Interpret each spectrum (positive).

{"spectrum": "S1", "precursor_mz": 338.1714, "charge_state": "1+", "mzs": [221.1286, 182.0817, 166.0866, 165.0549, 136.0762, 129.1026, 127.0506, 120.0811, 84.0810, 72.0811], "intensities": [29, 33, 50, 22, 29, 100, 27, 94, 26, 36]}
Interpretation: Likely formula C16H23N3O5 ([M+H]+, ion C16H24N3O5+). Estimated probability 0.96. RT = 1.2 min.
Candidates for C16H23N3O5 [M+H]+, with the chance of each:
  Gly-Val-Tyr, CC(C)C(NC(=O)CN)C(=O)NC(Cc1ccc(O)cc1)C(=O)O, p=19%
  Val-Gly-Tyr, CC(C)C(N)C(=O)NCC(=O)NC(Cc1ccc(O)cc1)C(=O)O, p=4%
  other, p=77%

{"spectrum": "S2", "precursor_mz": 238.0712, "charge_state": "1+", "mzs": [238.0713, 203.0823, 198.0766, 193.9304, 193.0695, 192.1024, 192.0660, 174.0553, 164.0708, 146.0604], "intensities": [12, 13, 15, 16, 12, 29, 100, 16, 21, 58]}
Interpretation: The ion is C11H12NO5+. Estimated probability 0.92. RT = 1.2 min

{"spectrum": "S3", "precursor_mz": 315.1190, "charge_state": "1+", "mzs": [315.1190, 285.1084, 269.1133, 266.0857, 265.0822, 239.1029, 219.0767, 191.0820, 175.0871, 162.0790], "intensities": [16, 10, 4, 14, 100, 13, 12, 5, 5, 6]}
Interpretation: Likely formula C13H18N2O7 ([M+H]+, ion C13H19N2O7+). Likely class: Carboxylic acids and derivatives. Estimated probability 0.98. RT = 1.2 min.
Candidates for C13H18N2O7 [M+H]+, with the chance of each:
  COC1=C(NC(CO)C(=O)O)C=C(CO)CC1=NCC(=O)O (in silico), p=11%
  other, p=89%

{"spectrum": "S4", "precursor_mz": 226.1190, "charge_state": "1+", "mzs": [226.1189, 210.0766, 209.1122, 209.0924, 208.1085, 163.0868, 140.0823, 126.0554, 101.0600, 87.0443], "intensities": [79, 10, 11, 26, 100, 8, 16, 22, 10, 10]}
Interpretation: Likely formula C10H15N3O3 ([M+H]+, ion C10H16N3O3+). Estimated probability 0.72. RT = 1.2 min

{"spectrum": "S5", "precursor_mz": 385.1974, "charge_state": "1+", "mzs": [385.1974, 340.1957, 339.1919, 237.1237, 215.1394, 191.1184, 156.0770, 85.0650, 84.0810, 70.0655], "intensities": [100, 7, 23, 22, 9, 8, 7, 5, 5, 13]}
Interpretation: Formula only (level 4): C18H28N2O7, [M+H]+. RT = 1.2 min

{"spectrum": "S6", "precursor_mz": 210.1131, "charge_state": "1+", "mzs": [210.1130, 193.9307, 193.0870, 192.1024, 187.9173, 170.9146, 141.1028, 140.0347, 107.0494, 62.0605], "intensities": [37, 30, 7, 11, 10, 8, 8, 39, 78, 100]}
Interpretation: Likely formula C11H15NO3 ([M+H]+, ion C11H16NO3+). Estimated probability 0.93. RT = 1.2 min.
Candidates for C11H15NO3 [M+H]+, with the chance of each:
  N-(2-hydroxyethyl)-3-(4-hydroxyphenyl)propanamide, O=C(CCc1ccc(O)cc1)NCCO, p=14%
  NCCOC(=O)CCc1ccc(O)cc1 (in silico), p=11%
  other, p=75%

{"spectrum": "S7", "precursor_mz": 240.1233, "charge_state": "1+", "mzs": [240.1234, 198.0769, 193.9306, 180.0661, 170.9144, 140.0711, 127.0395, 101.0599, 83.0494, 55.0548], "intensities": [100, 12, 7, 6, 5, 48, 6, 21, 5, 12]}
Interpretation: The ion is C12H18NO4+. Estimated probability 0.96. RT = 1.2 min

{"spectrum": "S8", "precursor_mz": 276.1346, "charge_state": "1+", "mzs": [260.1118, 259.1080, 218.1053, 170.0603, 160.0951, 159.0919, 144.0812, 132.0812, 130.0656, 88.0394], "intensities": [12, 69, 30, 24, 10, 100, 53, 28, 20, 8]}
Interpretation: The ion is C14H18N3O3+. Likely class: Carboxylic acids and derivatives. Estimated probability 1.00. RT = 1.3 min

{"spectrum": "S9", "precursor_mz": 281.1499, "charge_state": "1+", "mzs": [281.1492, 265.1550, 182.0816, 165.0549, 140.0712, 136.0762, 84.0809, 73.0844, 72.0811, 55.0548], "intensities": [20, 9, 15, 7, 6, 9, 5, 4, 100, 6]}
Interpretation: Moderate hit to Val-Tyr, CC(C)C(N)C(=O)NC(Cc1ccc(O)cc1)C(=O)O; C14H20N2O4 as [M+H]+. The formula is firmer than the structure. Class: Organic acids and derivatives > Carboxylic acids and derivatives. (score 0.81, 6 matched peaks). RT = 1.3 min

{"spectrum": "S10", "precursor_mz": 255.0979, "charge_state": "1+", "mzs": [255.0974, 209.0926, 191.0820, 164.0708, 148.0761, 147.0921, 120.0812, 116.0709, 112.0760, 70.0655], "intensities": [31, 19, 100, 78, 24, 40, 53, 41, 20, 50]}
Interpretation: The ion is C11H15N2O5+. Likely class: Carboxylic acids and derivatives. Estimated probability 0.99. RT = 1.3 min

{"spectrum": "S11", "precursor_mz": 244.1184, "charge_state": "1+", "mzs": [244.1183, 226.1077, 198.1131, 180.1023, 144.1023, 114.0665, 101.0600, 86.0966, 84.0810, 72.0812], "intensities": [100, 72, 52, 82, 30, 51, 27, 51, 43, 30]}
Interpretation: The ion is C11H18NO5+. Estimated probability 0.99. RT = 1.3 min

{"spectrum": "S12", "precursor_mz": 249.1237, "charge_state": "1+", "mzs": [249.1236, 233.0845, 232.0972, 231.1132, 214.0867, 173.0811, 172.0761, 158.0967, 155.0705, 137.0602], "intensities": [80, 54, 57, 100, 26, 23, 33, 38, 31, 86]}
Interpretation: The ion is C13H17N2O3+. Estimated probability 0.97. RT = 1.3 min

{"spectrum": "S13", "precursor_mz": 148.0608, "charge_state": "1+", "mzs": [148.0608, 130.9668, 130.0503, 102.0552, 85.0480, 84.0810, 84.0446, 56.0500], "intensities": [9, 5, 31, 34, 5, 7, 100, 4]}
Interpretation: glutamic acid, C5H9NO4, [M+H]+, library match (level 2). SMILES C(=O)(O)CCC(N)C(=O)O. (Organic acids and derivatives / Carboxylic acids and derivatives). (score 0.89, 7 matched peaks). RT = 1.4 min

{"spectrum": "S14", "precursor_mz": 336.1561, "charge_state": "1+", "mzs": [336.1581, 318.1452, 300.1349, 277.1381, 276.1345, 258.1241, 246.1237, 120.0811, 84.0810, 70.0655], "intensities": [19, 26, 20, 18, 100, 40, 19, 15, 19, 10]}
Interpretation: Likely formula C16H21N3O5 ([M+H]+, ion C16H22N3O5+). Estimated probability 0.91. RT = 1.4 min

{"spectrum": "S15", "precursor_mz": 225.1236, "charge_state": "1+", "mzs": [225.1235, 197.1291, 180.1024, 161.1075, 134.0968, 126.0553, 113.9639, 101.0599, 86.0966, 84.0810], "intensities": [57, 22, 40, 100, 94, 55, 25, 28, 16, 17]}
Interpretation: The ion is C11H17N2O3+. Estimated probability 0.98. RT = 1.4 min

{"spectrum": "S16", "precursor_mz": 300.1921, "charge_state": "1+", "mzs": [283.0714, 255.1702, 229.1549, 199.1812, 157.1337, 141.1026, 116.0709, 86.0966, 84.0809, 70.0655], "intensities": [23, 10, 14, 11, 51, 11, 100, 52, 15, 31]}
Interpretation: Likely formula C14H25N3O4 ([M+H]+, ion C14H26N3O4+). Likely class: Carboxylic acids and derivatives. Estimated probability 0.95. RT = 1.4 min.
Candidates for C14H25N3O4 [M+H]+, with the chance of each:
  Ala-Ile-Pro, CCC(C)C(NC(=O)C(C)N)C(=O)N1CCCC1C(=O)O, p=50%
  Ala-Leu-Pro, CC(C)CC(NC(=O)C(C)N)C(=O)N1CCCC1C(=O)O, p=4%
  Leu-Ala-Pro, CC(C)CC(N)C(=O)NC(C)C(=O)N1CCCC1C(=O)O, p=3%
  other, p=43%

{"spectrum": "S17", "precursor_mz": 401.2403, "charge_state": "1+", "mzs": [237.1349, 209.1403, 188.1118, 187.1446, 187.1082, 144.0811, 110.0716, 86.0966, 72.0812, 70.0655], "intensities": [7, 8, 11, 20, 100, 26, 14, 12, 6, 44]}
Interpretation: Likely formula C18H32N4O6 ([M+H]+, ion C18H33N4O6+). Likely class: Polypeptides. Estimated probability 0.96. RT = 1.4 min.
Candidates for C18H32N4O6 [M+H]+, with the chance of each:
  CCC(C)C(NC(=O)C(N)C(C)O)C(=O)N1CCCC1C(=O)NC(C)C(=O)O (in silico), p=8%
  CC(C)CC(NC(=O)C(N)C(C)O)C(=O)N1CCCC1C(=O)NC(C)C(=O)O (in silico), p=6%
  other, p=86%

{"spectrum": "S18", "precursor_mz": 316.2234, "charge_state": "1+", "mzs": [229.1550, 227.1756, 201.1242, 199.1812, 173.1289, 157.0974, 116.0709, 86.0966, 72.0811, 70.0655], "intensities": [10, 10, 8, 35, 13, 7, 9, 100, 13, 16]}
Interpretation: Likely formula C15H29N3O4 ([M+H]+, ion C15H30N3O4+). Estimated probability 0.97. RT = 1.4 min

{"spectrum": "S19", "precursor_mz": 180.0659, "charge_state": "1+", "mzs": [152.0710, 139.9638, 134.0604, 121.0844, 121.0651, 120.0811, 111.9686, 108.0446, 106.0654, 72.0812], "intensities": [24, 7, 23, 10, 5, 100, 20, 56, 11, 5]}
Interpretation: The ion is C9H10NO3+. Estimated probability 0.99. RT = 1.5 min.
Candidates, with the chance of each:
  2-[2-formyl-5-(hydroxymethyl)pyrrol-1-yl]propanoic acid, CC(C(=O)O)n1c(C=O)ccc1CO as [M+H-H2O]+ (in silico), p=12%
  CC1C(=O)OCc2ccc(C=O)n21 as [M+H]+, p=8%
  other, p=80%

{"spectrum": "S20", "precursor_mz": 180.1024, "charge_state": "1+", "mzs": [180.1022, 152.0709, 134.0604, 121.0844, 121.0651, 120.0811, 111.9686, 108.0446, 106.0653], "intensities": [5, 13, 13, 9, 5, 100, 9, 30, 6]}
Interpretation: Likely formula C10H13NO2 ([M+H]+, ion C10H14NO2+). Estimated probability 0.95. RT = 1.5 min

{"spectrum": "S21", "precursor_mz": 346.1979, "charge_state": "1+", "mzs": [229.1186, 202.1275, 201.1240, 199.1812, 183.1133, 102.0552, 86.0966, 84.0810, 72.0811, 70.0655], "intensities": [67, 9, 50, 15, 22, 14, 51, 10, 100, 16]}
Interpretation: Likely formula C15H27N3O6 ([M+H]+, ion C15H28N3O6+). Estimated probability 0.97. RT = 1.5 min

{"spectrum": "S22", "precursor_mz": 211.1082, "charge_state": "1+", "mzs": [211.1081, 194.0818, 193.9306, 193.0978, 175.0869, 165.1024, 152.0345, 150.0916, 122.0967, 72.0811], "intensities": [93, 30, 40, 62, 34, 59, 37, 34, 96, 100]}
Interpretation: Likely formula C10H14N2O3 ([M+H]+, ion C10H15N2O3+). Estimated probability 0.80. RT = 1.5 min.
Candidates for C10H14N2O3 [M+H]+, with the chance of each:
  NCCCCn1c(C=O)ccc1C(=O)O (in silico), p=17%
  other, p=83%

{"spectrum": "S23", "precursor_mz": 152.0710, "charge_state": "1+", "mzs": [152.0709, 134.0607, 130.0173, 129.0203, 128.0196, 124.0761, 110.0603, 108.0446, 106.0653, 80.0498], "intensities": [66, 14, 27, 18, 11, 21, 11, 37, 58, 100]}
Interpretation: The ion is C8H10NO2+. May be an in-source fragment. Estimated probability 0.96. RT = 1.5 min

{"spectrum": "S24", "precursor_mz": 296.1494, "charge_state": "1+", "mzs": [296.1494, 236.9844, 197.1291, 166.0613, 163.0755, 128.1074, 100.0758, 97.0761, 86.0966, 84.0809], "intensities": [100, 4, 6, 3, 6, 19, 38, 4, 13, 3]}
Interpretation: Likely formula C15H21NO5 ([M+H]+, ion C15H22NO5+). Estimated probability 0.92. RT = 1.5 min

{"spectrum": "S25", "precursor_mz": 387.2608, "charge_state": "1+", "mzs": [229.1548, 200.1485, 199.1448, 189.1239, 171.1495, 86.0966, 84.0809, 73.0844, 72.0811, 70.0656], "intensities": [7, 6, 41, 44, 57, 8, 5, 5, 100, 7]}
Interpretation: Likely formula C18H34N4O5 ([M+H]+, ion C18H35N4O5+). Likely class: Polypeptides. Estimated probability 0.99. RT = 1.5 min.
Candidates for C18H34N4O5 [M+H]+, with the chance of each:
  CC(NC(=O)C(NC(=O)C(NC(=O)C(N)C(C)C)C(C)C)C(C)C)C(=O)O (in silico), p=14%
  other, p=86%

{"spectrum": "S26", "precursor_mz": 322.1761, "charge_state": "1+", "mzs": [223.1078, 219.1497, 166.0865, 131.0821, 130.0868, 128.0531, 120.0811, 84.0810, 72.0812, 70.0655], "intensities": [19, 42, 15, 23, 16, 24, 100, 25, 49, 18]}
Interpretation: Likely formula C16H23N3O4 ([M+H]+, ion C16H24N3O4+). Likely class: Polypeptides. Estimated probability 0.96. RT = 1.5 min.
Candidates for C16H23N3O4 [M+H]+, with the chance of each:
  Val-Phe-Gly, CC(C)C(N)C(=O)NC(Cc1ccccc1)C(=O)NCC(=O)O, p=24%
  other, p=76%

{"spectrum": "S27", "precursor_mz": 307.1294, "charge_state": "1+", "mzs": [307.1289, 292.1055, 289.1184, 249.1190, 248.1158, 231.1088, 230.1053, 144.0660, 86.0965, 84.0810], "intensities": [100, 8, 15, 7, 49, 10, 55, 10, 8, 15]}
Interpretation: Best ion formula, uncertain: C15H19N2O5+. Estimated probability 0.82. RT = 1.6 min

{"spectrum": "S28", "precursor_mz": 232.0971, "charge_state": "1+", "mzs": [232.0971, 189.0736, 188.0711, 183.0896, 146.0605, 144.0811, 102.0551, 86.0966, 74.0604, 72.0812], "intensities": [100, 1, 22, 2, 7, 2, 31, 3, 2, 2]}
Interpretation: The ion is C13H14NO3+. Estimated probability 0.93. RT = 1.6 min

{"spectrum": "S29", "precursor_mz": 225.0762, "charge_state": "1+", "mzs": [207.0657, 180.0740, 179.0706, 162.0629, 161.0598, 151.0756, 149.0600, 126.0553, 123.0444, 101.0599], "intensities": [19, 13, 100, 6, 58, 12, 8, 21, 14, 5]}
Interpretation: Likely formula C11H12O5 ([M+H]+, ion C11H13O5+). Estimated probability 0.97. RT = 1.7 min

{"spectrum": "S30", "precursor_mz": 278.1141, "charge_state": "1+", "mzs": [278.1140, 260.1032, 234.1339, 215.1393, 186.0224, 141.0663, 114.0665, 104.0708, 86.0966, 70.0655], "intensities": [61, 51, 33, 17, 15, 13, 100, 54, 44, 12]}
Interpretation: The ion is C13H16N3O4+. Estimated probability 0.92. RT = 1.8 min

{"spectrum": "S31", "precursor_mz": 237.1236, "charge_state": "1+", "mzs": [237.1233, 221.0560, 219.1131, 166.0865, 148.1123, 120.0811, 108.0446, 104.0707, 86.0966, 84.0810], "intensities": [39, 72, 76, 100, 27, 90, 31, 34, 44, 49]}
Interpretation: Likely formula C12H16N2O3 ([M+H]+, ion C12H17N2O3+). Estimated probability 0.96. RT = 1.9 min

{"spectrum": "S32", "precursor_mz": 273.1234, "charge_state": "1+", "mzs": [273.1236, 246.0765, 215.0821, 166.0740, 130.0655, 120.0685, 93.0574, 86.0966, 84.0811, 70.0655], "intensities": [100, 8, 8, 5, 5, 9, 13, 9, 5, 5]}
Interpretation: The ion is C15H17N2O3+. Estimated probability 0.92. RT = 1.9 min

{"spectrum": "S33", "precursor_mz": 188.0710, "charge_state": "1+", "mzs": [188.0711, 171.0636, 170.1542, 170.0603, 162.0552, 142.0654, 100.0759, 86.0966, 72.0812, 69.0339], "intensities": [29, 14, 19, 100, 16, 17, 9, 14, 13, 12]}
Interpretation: The ion is C11H10NO2+. Estimated probability 1.00. RT = 1.9 min

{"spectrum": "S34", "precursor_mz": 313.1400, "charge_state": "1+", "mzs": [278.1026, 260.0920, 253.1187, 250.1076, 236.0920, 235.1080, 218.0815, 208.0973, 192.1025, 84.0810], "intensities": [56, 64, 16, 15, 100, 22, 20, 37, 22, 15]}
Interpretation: Likely formula C14H20N2O6 ([M+H]+, ion C14H21N2O6+). Estimated probability 0.84. RT = 1.9 min

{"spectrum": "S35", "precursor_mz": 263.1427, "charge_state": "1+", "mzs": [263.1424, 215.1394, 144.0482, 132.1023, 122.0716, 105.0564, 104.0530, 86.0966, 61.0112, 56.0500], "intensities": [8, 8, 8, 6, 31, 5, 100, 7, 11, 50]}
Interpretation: Likely formula C11H22N2O3S ([M+H]+, ion C11H23N2O3S+). Likely class: Carboxylic acids and derivatives. Estimated probability 0.97. RT = 1.9 min.
Candidates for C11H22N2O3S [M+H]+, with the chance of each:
  methionylisoleucine, CCC(C)C(NC(=O)C(N)CCSC)C(=O)O, p=30%
  Met-Leu, CSCCC(N)C(=O)NC(CC(C)C)C(=O)O, p=17%
  other, p=53%

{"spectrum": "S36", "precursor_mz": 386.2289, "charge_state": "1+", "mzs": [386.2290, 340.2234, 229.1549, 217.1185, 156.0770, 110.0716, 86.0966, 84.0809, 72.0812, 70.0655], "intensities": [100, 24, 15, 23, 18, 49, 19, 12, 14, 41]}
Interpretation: Likely formula C18H31N3O6 ([M+H]+, ion C18H32N3O6+). Estimated probability 0.83. RT = 2.0 min

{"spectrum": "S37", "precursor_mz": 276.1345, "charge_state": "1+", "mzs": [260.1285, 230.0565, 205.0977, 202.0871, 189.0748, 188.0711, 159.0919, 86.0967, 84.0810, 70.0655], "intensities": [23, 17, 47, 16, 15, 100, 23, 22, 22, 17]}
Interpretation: The ion is C14H18N3O3+. Likely class: Carboxylic acids and derivatives. May be an in-source fragment. Estimated probability 1.00. RT = 2.0 min

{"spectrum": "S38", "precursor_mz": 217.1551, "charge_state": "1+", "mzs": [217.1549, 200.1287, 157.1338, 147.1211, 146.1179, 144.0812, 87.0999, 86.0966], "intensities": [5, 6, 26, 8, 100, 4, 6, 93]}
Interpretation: Likely formula C10H20N2O3 ([M+H]+, ion C10H21N2O3+). Likely class: Carboxylic acids and derivatives. Estimated probability 0.98. RT = 2.0 min

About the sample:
Organism: Homo sapiens
MS platform: Q Exactive
Study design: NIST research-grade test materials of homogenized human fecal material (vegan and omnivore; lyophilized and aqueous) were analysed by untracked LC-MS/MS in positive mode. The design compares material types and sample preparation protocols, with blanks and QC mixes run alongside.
Treatment: omnivore diet
Extract: methanol-water (1:1)
Material: feces
Method: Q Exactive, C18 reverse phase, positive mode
Material form: lyophilized
Data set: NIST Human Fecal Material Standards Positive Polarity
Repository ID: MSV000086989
